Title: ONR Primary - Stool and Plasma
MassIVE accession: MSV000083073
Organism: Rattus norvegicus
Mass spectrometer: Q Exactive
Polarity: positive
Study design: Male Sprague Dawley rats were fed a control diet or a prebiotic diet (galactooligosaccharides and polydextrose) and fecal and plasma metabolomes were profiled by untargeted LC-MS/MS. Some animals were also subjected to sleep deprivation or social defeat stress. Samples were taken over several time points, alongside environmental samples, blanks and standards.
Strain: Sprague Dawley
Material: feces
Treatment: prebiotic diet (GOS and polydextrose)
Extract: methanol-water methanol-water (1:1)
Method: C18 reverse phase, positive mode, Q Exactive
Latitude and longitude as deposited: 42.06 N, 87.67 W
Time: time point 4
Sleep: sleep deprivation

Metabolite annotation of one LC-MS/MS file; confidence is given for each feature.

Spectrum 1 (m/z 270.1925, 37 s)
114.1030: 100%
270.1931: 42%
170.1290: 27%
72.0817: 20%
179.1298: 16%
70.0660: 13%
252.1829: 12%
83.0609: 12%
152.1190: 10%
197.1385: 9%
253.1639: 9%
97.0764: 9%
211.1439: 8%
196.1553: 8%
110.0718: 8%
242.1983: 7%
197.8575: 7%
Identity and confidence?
Ion formula probably C12H24N5O2+. Likely class: Carboxylic acids and derivatives.

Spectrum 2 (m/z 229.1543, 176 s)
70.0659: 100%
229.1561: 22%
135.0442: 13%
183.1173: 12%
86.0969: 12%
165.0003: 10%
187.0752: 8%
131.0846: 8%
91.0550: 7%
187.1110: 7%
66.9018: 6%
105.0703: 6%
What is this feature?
Likely formula C11H20N2O3 ([M+H]+, ion C11H21N2O3+). Likely class: Carboxylic acids and derivatives.
Structure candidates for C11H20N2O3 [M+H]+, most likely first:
Pro-ile, CCC(C)C(NC(=O)C1CCCN1)C(=O)O: 17%
something else: 83%

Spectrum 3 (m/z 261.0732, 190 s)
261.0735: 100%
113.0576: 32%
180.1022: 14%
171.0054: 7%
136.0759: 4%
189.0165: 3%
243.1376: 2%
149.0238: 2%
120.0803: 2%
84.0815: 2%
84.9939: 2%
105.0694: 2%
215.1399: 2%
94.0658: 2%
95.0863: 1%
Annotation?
Likely formula C12H14O5 ([M+Na]+, ion C12H14NaO5+).
Structure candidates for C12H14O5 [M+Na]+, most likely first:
2-(4-hydroxybutoxycarbonyl)benzoic acid, O=C(O)c1ccccc1C(=O)OCCCCO: 19%
2-(2-hydroxybutoxycarbonyl)benzoic acid, CCC(O)COC(=O)c1ccccc1C(=O)O: 13%
2-(3-hydroxybutoxycarbonyl)benzoic acid, CC(O)CCOC(=O)c1ccccc1C(=O)O: 11%
2-(3-hydroxy-2-methylpropoxy)carbonylbenzoic acid, CC(CO)COC(=O)c1ccccc1C(=O)O: 5%
something else: 52%

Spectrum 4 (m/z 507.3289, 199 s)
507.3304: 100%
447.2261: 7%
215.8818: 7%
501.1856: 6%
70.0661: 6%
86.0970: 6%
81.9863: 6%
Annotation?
No annotation.

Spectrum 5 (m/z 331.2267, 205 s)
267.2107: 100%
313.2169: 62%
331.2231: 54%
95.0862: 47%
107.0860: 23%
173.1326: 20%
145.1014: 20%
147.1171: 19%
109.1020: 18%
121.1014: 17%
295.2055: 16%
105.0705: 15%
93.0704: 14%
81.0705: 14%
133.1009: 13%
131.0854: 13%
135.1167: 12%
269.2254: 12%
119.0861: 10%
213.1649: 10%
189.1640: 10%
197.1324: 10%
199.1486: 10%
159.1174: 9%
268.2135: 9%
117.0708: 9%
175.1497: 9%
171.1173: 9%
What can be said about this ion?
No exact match. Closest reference: Gitoxigenin, CC12CCC(O)CC1CCC1C2CCC2(C)C(C3=CC(=O)OC3)C(O)CC12O ([M+H-H2O]+ 373.2373), shifted by -42.0106 (-C2H2O). Ion formula C21H31O3+. The formula is firmer than the structure.

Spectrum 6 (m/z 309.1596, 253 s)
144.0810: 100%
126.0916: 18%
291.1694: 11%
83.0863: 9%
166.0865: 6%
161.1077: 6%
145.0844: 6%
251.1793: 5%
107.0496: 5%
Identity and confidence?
Ion formula probably C19H21N2O2+.

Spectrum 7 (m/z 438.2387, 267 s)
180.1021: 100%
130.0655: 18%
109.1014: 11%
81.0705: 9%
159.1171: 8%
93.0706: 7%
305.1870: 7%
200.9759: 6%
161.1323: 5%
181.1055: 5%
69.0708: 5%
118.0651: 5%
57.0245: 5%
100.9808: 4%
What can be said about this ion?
Ion formula probably C25H32N3O4+.

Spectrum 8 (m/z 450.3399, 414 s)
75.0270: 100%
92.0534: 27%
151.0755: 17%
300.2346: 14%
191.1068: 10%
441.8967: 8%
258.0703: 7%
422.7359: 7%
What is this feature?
Likely formula C27H47NO2S ([M+H]+, ion C27H48NO2S+). Likely class: Steroids and steroid derivatives.
Structure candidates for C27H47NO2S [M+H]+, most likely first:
CSCCNC(=O)CCC(C)C1CCC2C3CCC4CC(O)CCC4(C)C3CCC12C (in silico): 21%
something else: 79%
